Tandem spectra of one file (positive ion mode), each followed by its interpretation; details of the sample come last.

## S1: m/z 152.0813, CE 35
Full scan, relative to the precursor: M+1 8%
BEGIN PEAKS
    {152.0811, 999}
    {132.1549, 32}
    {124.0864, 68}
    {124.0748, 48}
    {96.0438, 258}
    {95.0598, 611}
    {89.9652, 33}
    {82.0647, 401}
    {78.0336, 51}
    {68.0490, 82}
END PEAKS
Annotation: Composition C7H10N3O+; not identified further. Estimated probability 1.00. Retention time: 209 s.
Assigned peaks: 152.0811 = precursor; 124.0864 = C6H10N3+ (loss of CO); 96.0438 = C5H6NO+ (loss of C2H4N2); 95.0598 = C5H7N2+ (loss of C2H3NO); 82.0647 = C5H8N+ (loss of C2H2N2O); 78.0336 = C5H4N+ (loss of C2H6N2O); 68.0490 = C4H6N+ (loss of C3H4N2O)

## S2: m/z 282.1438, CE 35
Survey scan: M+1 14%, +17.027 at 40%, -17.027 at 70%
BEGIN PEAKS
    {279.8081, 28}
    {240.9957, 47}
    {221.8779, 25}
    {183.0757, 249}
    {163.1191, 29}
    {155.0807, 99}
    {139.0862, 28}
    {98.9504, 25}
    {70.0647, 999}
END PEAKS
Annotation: Tentative composition C13H20N3O4+. Estimated probability 0.78. Retention time: 210 s.
Assigned peaks: 183.0757 = C8H11N2O3+ (loss of C5H9NO); 155.0807 = C7H11N2O2+; 70.0647 = C4H8N+

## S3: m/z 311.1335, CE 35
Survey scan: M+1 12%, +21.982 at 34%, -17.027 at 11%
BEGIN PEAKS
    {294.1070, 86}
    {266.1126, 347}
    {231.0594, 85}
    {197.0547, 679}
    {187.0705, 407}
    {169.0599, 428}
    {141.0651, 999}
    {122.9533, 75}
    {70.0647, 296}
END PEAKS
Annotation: Composition C13H19N4O5+; not identified further. Estimated probability 0.99. Retention time: 210 s.
Assigned peaks: 294.1070 = C13H16N3O5+ (loss of NH3); 266.1126 = C12H16N3O4+ (loss of CH3NO); 197.0547 = C8H9N2O4+; 187.0705 = C7H11N2O4+; 169.0599 = C7H9N2O3+; 141.0651 = C6H9N2O2+; 70.0647 = C4H8N+

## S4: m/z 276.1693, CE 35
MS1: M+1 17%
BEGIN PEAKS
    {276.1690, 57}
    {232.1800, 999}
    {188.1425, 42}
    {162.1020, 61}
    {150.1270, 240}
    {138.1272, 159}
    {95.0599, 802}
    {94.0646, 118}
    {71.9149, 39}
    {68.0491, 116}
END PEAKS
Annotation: Composition C15H22N3O2+; not identified further. Estimated probability 0.95. Retention time: 211 s.
Assigned peaks: 276.1690 = precursor; 232.1800 = C14H22N3+ (loss of CO2); 188.1425 = C13H18N+ (loss of C2H4N2O2); 162.1020 = C9H12N3+; 150.1270 = C10H16N+; 138.1272 = C9H16N+; 95.0599 = C5H7N2+; 94.0646 = C6H8N+; 68.0491 = C4H6N+
Chance of each structure for C15H21N3O2 [M+H]+: CCCCCc1cccn1C(Cc1cnc[nH]1)C(=O)O (in silico) (0.12); something else (0.88)

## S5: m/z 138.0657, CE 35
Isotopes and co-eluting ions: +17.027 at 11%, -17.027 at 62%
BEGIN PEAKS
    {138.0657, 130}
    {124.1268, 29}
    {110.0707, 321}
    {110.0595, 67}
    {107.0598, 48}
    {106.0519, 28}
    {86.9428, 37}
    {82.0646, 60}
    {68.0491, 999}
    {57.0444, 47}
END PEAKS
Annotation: Composition C6H8N3O+; not identified further. Estimated probability 1.00. Retention time: 211 s.
Assigned peaks: 138.0657 = precursor; 110.0707 = C5H8N3+ (loss of CO); 82.0646 = C5H8N+ (loss of CN2O); 68.0491 = C4H6N+ (loss of C2H2N2O); 57.0444 = C2H5N2+ (loss of C4H3NO)

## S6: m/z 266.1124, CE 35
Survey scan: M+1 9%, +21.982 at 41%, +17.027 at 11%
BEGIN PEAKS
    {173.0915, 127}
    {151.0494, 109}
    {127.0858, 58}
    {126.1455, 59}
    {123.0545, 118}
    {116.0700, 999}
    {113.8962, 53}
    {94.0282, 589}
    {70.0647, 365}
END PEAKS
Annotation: Composition C12H16N3O4+; not identified further. Estimated probability 1.00. Retention time: 212 s.
Assigned peaks: 173.0915 = C7H13N2O3+ (loss of C5H3NO); 151.0494 = C7H7N2O2+; 127.0858 = C6H11N2O+; 123.0545 = C6H7N2O+; 116.0700 = C5H10NO2+; 94.0282 = C5H4NO+; 70.0647 = C4H8N+

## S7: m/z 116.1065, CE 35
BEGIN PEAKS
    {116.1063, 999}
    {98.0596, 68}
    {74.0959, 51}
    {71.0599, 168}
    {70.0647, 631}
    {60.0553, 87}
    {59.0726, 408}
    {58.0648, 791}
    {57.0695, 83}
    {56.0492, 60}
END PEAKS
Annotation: Composition C6H14NO+; not identified further. Estimated probability 1.00. Retention time: 215 s.
Assigned peaks: 116.1063 = precursor; 74.0959 = C4H12N+ (loss of C2H2O); 70.0647 = C4H8N+ (loss of C2H6O); 58.0648 = C3H8N+ (loss of C3H6O); 57.0695 = C4H9+ (loss of C2H5NO); 56.0492 = C3H6N+ (loss of C3H8O)
Chance of each structure for C6H14NO [M]+: Acetonyltrimethylammonium, CC(=O)C[N+](C)(C)C (0.36); 2-methoxyethenyl(trimethyl)azanium, COC=C[N+](C)(C)C (0.04); trimethyl(prop-2-enoxy)azanium, C=CCO[N+](C)(C)C (0.03); something else (0.57)

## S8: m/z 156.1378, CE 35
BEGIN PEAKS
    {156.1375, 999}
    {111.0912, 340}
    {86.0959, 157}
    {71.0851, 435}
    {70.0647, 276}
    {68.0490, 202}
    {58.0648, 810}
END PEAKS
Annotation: C9H18NO+; most likely C9H17NO as [M+H]+. No structure assigned. Estimated probability 0.96. Retention time: 216 s.
Assigned peaks: 156.1375 = precursor; 86.0959 = C5H12N+ (loss of C4H6O); 71.0851 = C5H11+ (loss of C4H7NO); 70.0647 = C4H8N+ (loss of C5H10O); 68.0490 = C4H6N+ (loss of C5H12O); 58.0648 = C3H8N+ (loss of C6H10O)

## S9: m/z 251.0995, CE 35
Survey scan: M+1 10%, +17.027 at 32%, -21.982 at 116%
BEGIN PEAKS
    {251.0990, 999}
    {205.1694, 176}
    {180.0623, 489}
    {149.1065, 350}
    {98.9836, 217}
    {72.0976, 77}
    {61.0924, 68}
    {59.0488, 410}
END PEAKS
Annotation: C10H16N2NaO4+; most likely C10H16N2O4 as [M+Na]+. No structure assigned. This ion alone may not settle the call. Estimated probability 0.93. Retention time: 217 s.
Assigned peaks: 251.0990 = precursor; 180.0623 = C7H11NNaO3+ (loss of C3H5NO); 149.1065 = C9H13N2+; 59.0488 = C3H7O+

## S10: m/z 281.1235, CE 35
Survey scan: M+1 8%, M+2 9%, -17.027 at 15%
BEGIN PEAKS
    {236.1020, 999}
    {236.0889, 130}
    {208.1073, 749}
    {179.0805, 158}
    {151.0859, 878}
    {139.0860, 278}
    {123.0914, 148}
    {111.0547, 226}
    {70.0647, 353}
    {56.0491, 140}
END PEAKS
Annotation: C12H17N4O4+; most likely C12H16N4O4 as [M+H]+. No structure assigned. Estimated probability 0.92. Retention time: 218 s.
Assigned peaks: 236.1020 = C11H14N3O3+ (loss of CH3NO); 236.0889 = C10H12N4O3+•; 208.1073 = C10H14N3O2+ (loss of C2H3NO2); 179.0805 = C9H11N2O2+; 151.0859 = C8H11N2O+; 139.0860 = C7H11N2O+; 123.0914 = C7H11N2+; 111.0547 = C5H7N2O+; 70.0647 = C4H8N+; 56.0491 = C3H6N+
Chance of each structure for C12H16N4O4 [M+H]+: O=C1CN(C2CCC2N2CC(=O)NC(=O)C2)CC(=O)N1 (0.13); something else (0.87)

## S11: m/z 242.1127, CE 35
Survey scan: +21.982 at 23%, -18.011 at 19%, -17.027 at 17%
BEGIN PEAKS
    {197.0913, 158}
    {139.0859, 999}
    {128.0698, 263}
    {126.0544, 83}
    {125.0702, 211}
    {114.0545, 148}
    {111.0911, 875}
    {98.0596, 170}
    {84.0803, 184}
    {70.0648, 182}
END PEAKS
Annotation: C10H16N3O4+; most likely C10H15N3O4 as [M+H]+. No structure assigned. Estimated probability 0.73. Retention time: 219 s.
Assigned peaks: 197.0913 = C9H13N2O3+ (loss of CH3NO); 139.0859 = C7H11N2O+; 128.0698 = C6H10NO2+; 126.0544 = C6H8NO2+; 125.0702 = C6H9N2O+; 114.0545 = C5H8NO2+; 111.0911 = C6H11N2+; 98.0596 = C5H8NO+; 84.0803 = C5H10N+; 70.0648 = C4H8N+

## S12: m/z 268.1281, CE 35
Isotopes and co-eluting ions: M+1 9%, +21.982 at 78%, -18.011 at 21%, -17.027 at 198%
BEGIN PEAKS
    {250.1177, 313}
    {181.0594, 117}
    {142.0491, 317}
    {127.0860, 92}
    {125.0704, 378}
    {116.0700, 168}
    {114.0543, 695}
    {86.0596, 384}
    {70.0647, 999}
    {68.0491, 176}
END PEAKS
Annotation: C12H18N3O4+; most likely C12H17N3O4 as [M+H]+. No structure assigned. Estimated probability 0.94. Retention time: 219 s.
Assigned peaks: 250.1177 = C12H16N3O3+ (loss of H2O); 181.0594 = C8H9N2O3+ (loss of C4H9NO); 142.0491 = C6H8NO3+; 127.0860 = C6H11N2O+; 125.0704 = C6H9N2O+; 116.0700 = C5H10NO2+; 114.0543 = C5H8NO2+; 86.0596 = C4H8NO+; 70.0647 = C4H8N+; 68.0491 = C4H6N+

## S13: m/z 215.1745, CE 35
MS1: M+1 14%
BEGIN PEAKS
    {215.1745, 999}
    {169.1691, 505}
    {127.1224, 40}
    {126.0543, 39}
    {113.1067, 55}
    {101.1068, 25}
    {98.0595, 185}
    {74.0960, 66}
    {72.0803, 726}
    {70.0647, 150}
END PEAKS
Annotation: C11H23N2O2+; most likely C11H22N2O2 as [M+H]+. No structure assigned. Likely class: Carboxylic acids and derivatives. Estimated probability 0.88. Retention time: 221 s.
Assigned peaks: 215.1745 = precursor; 169.1691 = C10H21N2+ (loss of CH2O2); 127.1224 = C7H15N2+ (loss of C4H8O2); 113.1067 = C6H13N2+; 98.0595 = C5H8NO+; 74.0960 = C4H12N+; 72.0803 = C4H10N+; 70.0647 = C4H8N+
Chance of each structure for C11H22N2O2 [M+H]+: 4-methyl-2-(piperidin-1-ylamino)pentanoic acid, CC(C)CC(NN1CCCCC1)C(=O)O (0.19); CC(C)CC(C=O)NC(=O)C(N)C(C)C (0.04); 3-methyl-2-[(1-methylpiperidin-4-yl)amino]butanoic acid, CC(C)C(NC1CCN(C)CC1)C(=O)O (0.03); something else (0.74)

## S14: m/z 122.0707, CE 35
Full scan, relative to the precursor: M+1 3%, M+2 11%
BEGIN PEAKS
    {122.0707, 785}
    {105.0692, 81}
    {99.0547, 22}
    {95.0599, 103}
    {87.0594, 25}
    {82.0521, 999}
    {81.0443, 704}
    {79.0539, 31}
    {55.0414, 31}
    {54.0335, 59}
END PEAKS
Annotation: Composition C6H8N3+; not identified further. Estimated probability 1.00. Retention time: 223 s.
Assigned peaks: 122.0707 = precursor; 95.0599 = C5H7N2+ (loss of HCN); 81.0443 = C4H5N2+ (loss of C2H3N); 54.0335 = C3H4N+ (loss of C3H4N2)

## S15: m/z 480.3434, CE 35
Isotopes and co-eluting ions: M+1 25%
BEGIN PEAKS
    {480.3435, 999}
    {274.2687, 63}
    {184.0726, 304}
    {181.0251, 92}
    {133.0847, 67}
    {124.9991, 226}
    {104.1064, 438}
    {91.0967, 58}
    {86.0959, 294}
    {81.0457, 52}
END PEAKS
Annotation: C24H51NO6P+; most likely C24H50NO6P as [M+H]+. No structure assigned. Estimated probability 0.95. Retention time: 223 s.
Assigned peaks: 480.3435 = precursor; 184.0726 = C5H15NO4P+; 181.0251 = C5H10O5P+; 124.9991 = C2H6O4P+; 104.1064 = C5H14NO+; 86.0959 = C5H12N+

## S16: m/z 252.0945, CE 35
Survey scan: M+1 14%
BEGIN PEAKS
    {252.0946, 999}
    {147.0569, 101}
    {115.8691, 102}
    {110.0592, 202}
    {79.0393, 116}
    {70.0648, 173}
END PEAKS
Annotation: Composition C9H15N3NaO4+; not identified further. This ion alone may not settle the call. Estimated probability 0.96. Retention time: 224 s.
Assigned peaks: 252.0946 = precursor; 110.0592 = C6H8NO+; 79.0393 = C2H7O3+; 70.0648 = C4H8N+

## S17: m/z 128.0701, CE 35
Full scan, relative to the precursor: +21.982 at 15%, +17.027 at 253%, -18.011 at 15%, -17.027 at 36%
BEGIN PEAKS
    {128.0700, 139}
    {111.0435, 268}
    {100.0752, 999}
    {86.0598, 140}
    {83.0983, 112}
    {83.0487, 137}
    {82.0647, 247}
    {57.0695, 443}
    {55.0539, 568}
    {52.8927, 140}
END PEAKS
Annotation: Composition C6H10NO2+; not identified further. Estimated probability 0.98. Retention time: 226 s.
Assigned peaks: 128.0700 = precursor; 111.0435 = C6H7O2+ (loss of NH3); 100.0752 = C5H10NO+ (loss of CO); 86.0598 = C4H8NO+ (loss of C2H2O); 83.0487 = C5H7O+ (loss of CH3NO); 82.0647 = C5H8N+ (loss of CH2O2); 57.0695 = C4H9+ (loss of C2HNO2); 55.0539 = C4H7+ (loss of C2H3NO2)
Chance of each structure for C6H11NO3 [M+H-H2O]+: adipamic acid, NC(=O)CCCCC(=O)O (0.29); something else (0.71)

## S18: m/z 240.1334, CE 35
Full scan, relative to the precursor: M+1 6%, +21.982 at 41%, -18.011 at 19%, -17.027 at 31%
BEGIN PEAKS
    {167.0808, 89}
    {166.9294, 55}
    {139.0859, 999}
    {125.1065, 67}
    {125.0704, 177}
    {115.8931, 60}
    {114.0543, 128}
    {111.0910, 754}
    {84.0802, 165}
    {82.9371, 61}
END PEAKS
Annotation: C11H18N3O3+; most likely C11H17N3O3 as [M+H]+. No structure assigned. Estimated probability 0.72. Retention time: 227 s.
Assigned peaks: 167.0808 = C8H11N2O2+ (loss of C3H7NO); 139.0859 = C7H11N2O+; 125.1065 = C7H13N2+; 125.0704 = C6H9N2O+; 114.0543 = C5H8NO2+; 111.0910 = C6H11N2+; 84.0802 = C5H10N+

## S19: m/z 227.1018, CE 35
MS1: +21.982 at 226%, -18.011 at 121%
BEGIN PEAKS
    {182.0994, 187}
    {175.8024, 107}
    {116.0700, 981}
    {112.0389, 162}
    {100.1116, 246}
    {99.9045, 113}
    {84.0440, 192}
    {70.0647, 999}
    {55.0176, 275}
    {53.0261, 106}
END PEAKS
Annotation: C10H15N2O4+; most likely C10H14N2O4 as [M+H]+. No structure assigned. Estimated probability 0.93. Retention time: 229 s.
Assigned peaks: 116.0700 = C5H10NO2+; 112.0389 = C5H6NO2+; 84.0440 = C4H6NO+; 70.0647 = C4H8N+; 55.0176 = C3H3O+
Chance of each structure for C10H14N2O4 [M+H]+: C=CC(=O)NCC(=O)N1CCCC1C(=O)O (in silico) (0.16); CC1NC(C(=O)N2CCCC2C(=O)O)=CO1 (0.06); something else (0.78)

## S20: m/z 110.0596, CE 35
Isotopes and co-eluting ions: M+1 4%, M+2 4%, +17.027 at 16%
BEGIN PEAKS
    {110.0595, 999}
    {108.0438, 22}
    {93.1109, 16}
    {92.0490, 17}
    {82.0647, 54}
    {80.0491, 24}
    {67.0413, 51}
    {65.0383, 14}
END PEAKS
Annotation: C6H8NO+; most likely C6H7NO as [M+H]+. No structure assigned. Estimated probability 0.95. Retention time: 231 s.
Assigned peaks: 110.0595 = precursor; 92.0490 = C6H6N+ (loss of H2O); 82.0647 = C5H8N+ (loss of CO); 80.0491 = C5H6N+ (loss of CH2O); 65.0383 = C5H5+ (loss of CH3NO)
Chance of each structure for C6H7NO [M+H]+: 3-Hydroxy-2-methylpyridine, Cc1ncccc1O (0.14); 6-Methyl-3-hydroxypyridine, Cc1ccc(O)cn1 (0.04); something else (0.82)

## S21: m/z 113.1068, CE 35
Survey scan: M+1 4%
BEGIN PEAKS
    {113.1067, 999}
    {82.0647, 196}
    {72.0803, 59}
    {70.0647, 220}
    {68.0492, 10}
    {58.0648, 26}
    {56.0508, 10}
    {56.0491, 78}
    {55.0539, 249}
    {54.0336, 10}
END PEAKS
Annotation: C6H13N2+; most likely C6H12N2 as [M+H]+. No structure assigned. Estimated probability 0.95. Retention time: 232 s.
Assigned peaks: 113.1067 = precursor; 82.0647 = C5H8N+ (loss of CH5N); 72.0803 = C4H10N+ (loss of C2H3N); 70.0647 = C4H8N+ (loss of C2H5N); 68.0492 = C4H6N+ (loss of C2H7N); 58.0648 = C3H8N+ (loss of C3H5N); 56.0491 = C3H6N+ (loss of C3H7N); 55.0539 = C4H7+ (loss of C2H6N2)

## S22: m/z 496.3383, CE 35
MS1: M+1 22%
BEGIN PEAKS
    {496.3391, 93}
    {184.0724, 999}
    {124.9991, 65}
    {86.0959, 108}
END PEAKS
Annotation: Composition C24H51NO7P+; not identified further. Estimated probability 1.00. Retention time: 238 s.
Assigned peaks: 496.3391 = precursor; 184.0724 = C5H15NO4P+; 124.9991 = C2H6O4P+; 86.0959 = C5H12N+

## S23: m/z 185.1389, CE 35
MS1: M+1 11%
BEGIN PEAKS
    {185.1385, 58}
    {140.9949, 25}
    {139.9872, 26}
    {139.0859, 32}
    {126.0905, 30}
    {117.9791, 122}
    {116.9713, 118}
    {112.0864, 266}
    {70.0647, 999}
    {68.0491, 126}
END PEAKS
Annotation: Composition C8H17N4O+; not identified further. Estimated probability 0.97. Retention time: 240 s.
Assigned peaks: 185.1385 = precursor; 112.0864 = C5H10N3+ (loss of C3H7NO); 70.0647 = C4H8N+; 68.0491 = C4H6N+

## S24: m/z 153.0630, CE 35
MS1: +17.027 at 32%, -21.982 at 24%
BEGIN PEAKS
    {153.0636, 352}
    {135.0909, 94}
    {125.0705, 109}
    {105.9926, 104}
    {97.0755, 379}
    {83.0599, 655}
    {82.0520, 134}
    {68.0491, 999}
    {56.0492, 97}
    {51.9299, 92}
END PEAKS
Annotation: Composition C5H10N2NaO2+; not identified further. This ion alone may not settle the call. Estimated probability 0.95. Retention time: 248 s.
Assigned peaks: 153.0636 = precursor; 83.0599 = C4H7N2+ (loss of CH3NaO2); 68.0491 = C4H6N+ (loss of CH4NNaO2); 56.0492 = C3H6N+ (loss of C2H4NNaO2)

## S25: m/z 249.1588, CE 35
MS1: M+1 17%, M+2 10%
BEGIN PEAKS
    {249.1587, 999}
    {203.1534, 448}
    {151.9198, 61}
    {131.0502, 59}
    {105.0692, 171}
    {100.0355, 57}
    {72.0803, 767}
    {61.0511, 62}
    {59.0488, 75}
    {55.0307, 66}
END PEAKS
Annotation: Composition C14H21N2O2+; not identified further. Estimated probability 0.98. Retention time: 251 s.
Assigned peaks: 249.1587 = precursor; 203.1534 = C13H19N2+ (loss of CH2O2); 105.0692 = C8H9+; 72.0803 = C4H10N+; 59.0488 = C3H7O+

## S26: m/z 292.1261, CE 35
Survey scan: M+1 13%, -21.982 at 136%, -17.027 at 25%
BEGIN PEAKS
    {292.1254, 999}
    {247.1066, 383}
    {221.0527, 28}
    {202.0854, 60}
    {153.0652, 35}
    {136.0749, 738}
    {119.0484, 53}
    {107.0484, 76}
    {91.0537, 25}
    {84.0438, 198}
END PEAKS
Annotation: C12H19N3NaO4+; most likely C12H19N3O4 as [M+Na]+. No structure assigned. This ion alone may not settle the call. Estimated probability 0.91. Retention time: 252 s.
Assigned peaks: 292.1254 = precursor; 202.0854 = C12H12NO2+ (loss of H7N2NaO2); 153.0652 = C7H9N2O2+; 136.0749 = C8H10NO+; 119.0484 = C8H7O+; 107.0484 = C7H7O+; 84.0438 = C4H6NO+

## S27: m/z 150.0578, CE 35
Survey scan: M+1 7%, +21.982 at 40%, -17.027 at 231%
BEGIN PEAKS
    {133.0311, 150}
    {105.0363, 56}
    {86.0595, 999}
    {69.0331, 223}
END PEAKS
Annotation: C5H12NO2S+; most likely C5H11NO2S as [M+H]+. No structure assigned. Estimated probability 0.96. Retention time: 252 s.
Assigned peaks: 133.0311 = C5H9O2S+ (loss of NH3); 105.0363 = C4H9OS+ (loss of CH3NO); 86.0595 = C4H8NO+ (loss of CH4OS); 69.0331 = C4H5O+ (loss of CH7NOS)
Chance of each structure for C5H11NO2S [M+H]+: 4-methylsulfinylbutanamide, CS(=O)CCCC(N)=O (0.11); something else (0.89)

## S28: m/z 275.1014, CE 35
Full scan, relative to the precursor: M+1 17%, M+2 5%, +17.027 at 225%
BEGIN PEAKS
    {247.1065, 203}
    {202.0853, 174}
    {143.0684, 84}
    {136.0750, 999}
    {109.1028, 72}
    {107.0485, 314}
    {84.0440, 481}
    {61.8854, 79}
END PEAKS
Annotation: Tentative composition C14H15N2O4+. Estimated probability 0.81. Retention time: 253 s.
Assigned peaks: 247.1065 = C13H15N2O3+ (loss of CO); 202.0853 = C12H12NO2+ (loss of C2H3NO2); 136.0750 = C8H10NO+; 107.0485 = C7H7O+; 84.0440 = C4H6NO+

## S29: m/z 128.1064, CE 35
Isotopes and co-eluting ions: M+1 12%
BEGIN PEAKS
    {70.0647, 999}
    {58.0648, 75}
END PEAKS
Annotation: C7H14NO+; most likely C7H13NO as [M+H]+. No structure assigned. Estimated probability 0.95. Retention time: 260 s.
Assigned peaks: 70.0647 = C4H8N+ (loss of C3H6O); 58.0648 = C3H8N+ (loss of C4H6O)

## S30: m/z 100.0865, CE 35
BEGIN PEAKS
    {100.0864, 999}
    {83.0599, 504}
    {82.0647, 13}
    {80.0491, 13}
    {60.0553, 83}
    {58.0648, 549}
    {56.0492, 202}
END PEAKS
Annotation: Composition C4H10N3+; not identified further. Estimated probability 1.00. Retention time: 264 s.
Assigned peaks: 100.0864 = precursor; 83.0599 = C4H7N2+ (loss of NH3); 58.0648 = C3H8N+ (loss of CH2N2); 56.0492 = C3H6N+ (loss of CH4N2)

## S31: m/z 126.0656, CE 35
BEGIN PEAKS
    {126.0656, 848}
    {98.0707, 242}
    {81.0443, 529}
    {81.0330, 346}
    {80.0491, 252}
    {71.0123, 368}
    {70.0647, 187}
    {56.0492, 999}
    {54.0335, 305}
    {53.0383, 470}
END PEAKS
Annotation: C5H8N3O+; most likely C5H7N3O as [M+H]+. No structure assigned. Estimated probability 0.99. Retention time: 269 s.
Assigned peaks: 126.0656 = precursor; 98.0707 = C4H8N3+ (loss of CO); 81.0443 = C4H5N2+ (loss of CH3NO); 70.0647 = C4H8N+ (loss of CN2O); 56.0492 = C3H6N+ (loss of C2H2N2O); 54.0335 = C3H4N+ (loss of C2H4N2O); 53.0383 = C4H5+ (loss of CH3N3O)

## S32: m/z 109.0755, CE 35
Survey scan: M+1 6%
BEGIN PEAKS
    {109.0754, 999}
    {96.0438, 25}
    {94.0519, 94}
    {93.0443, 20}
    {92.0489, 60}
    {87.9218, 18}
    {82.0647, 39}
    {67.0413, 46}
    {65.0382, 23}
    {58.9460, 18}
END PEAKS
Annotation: C6H9N2+; most likely C6H8N2 as [M+H]+. No structure assigned. Estimated probability 0.87. Retention time: 271 s.
Assigned peaks: 109.0754 = precursor; 94.0519 = C5H6N2+•; 93.0443 = C5H5N2+ (loss of CH4); 92.0489 = C6H6N+ (loss of NH3); 82.0647 = C5H8N+ (loss of HCN); 65.0382 = C5H5+ (loss of CH4N2)
Chance of each structure for C6H8N2 [M+H]+: 1-methylpyridin-4(1H)-imine, Cn1ccc(=N)cc1 (0.25); something else (0.75)

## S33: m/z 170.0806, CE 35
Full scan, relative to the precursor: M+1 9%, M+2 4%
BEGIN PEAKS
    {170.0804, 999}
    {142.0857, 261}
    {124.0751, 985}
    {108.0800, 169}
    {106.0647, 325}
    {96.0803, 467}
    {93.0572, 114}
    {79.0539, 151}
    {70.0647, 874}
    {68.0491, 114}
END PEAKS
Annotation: Composition C8H12NO3+; not identified further. Estimated probability 1.00. Retention time: 271 s.
Assigned peaks: 170.0804 = precursor; 142.0857 = C7H12NO2+ (loss of CO); 124.0751 = C7H10NO+ (loss of CH2O2); 108.0800 = C7H10N+ (loss of CH2O3); 106.0647 = C7H8N+ (loss of CH2O2 + H2O); 96.0803 = C6H10N+ (loss of C2H2O3); 93.0572 = C6H7N+•; 79.0539 = C6H7+ (loss of C2H5NO3); 70.0647 = C4H8N+; 68.0491 = C4H6N+
Chance of each structure for C8H11NO3 [M+H]+: CC1OC(=O)C2CCCN2C1=O (0.13); something else (0.87)

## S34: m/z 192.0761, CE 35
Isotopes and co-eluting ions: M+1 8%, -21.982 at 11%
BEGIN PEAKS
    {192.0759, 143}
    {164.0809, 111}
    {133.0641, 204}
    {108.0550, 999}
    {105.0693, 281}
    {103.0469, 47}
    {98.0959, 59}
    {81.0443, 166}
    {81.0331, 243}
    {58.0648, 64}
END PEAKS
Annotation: Composition C9H10N3O2+; not identified further. Estimated probability 0.96. Retention time: 273 s.
Assigned peaks: 192.0759 = precursor; 164.0809 = C8H10N3O+ (loss of CO); 108.0550 = C5H6N3+ (loss of C4H4O2); 105.0693 = C8H9+ (loss of CHN3O2); 81.0443 = C4H5N2+; 81.0331 = C5H5O+

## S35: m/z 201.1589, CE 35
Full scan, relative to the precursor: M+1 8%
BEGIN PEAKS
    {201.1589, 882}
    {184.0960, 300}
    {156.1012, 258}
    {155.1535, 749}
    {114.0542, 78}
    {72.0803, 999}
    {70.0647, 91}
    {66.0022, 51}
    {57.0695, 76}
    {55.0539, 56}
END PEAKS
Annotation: Composition C10H21N2O2+; not identified further. Estimated probability 1.00. Retention time: 276 s.
Assigned peaks: 201.1589 = precursor; 156.1012 = C8H14NO2+ (loss of C2H7N); 155.1535 = C9H19N2+ (loss of CH2O2); 114.0542 = C5H8NO2+ (loss of C5H13N); 72.0803 = C4H10N+; 70.0647 = C4H8N+; 57.0695 = C4H9+; 55.0539 = C4H7+

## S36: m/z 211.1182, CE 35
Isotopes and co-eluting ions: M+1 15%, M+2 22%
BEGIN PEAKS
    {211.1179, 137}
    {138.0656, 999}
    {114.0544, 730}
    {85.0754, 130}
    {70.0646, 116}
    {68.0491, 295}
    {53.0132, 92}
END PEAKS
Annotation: Tentative composition C9H15N4O2+. Estimated probability 0.76. Retention time: 286 s.
Assigned peaks: 211.1179 = precursor; 138.0656 = C6H8N3O+ (loss of C3H7NO); 114.0544 = C5H8NO2+ (loss of C4H7N3); 85.0754 = C4H9N2+; 70.0646 = C4H8N+; 68.0491 = C4H6N+; 53.0132 = C2HN2+

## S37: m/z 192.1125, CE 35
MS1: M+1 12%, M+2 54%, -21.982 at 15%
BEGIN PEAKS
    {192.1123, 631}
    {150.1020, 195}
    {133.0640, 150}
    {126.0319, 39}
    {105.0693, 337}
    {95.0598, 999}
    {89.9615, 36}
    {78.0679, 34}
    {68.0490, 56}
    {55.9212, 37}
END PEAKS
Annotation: C10H14N3O+; most likely C10H13N3O as [M+H]+. No structure assigned. Estimated probability 0.75. Retention time: 289 s.
Assigned peaks: 192.1123 = precursor; 150.1020 = C8H12N3+ (loss of C2H2O); 133.0640 = C9H9O+ (loss of CH5N3); 105.0693 = C8H9+ (loss of C2H5N3O); 95.0598 = C5H7N2+ (loss of C5H7NO); 68.0490 = C4H6N+
Chance of each structure for C10H13N3O [M+H]+: N-[2-(1H-imidazol-5-yl)ethyl]pent-4-ynamide, C#CCCC(=O)NCCc1cnc[nH]1 (0.34); 3-[2-(1H-imidazol-5-yl)ethylamino]cyclopent-2-en-1-one, O=C1C=C(NCCc2cnc[nH]2)CC1 (0.08); something else (0.58)

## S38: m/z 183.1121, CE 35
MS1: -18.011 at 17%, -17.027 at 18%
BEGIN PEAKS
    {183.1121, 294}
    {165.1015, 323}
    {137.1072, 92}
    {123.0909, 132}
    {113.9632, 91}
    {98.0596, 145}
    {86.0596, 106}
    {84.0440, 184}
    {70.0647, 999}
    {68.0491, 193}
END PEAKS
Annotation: Composition C9H15N2O2+; not identified further. Estimated probability 0.95. Retention time: 296 s.
Assigned peaks: 183.1121 = precursor; 165.1015 = C9H13N2O+ (loss of H2O); 137.1072 = C8H13N2+ (loss of CH2O2); 123.0909 = C7H11N2+ (loss of C2H4O2); 98.0596 = C5H8NO+ (loss of C4H7NO); 86.0596 = C4H8NO+ (loss of C5H7NO); 84.0440 = C4H6NO+ (loss of C5H9NO); 70.0647 = C4H8N+; 68.0491 = C4H6N+
Chance of each structure for C9H16N2O3 [M+H-H2O]+: NC(CCC(=O)O)C(=O)C1CCCN1 (in silico) (0.10); something else (0.90)

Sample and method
Organism or sample type: Homo sapiens
Acquired on: Obitrap ID-X Tribrid
Sample: clinical group: deceased body donor; method: HILIC, positive ESI, metabolomics; decomposition stage: Fresh; time: 2-10 days (fresh, pre-placement); material: tibial bone
Project: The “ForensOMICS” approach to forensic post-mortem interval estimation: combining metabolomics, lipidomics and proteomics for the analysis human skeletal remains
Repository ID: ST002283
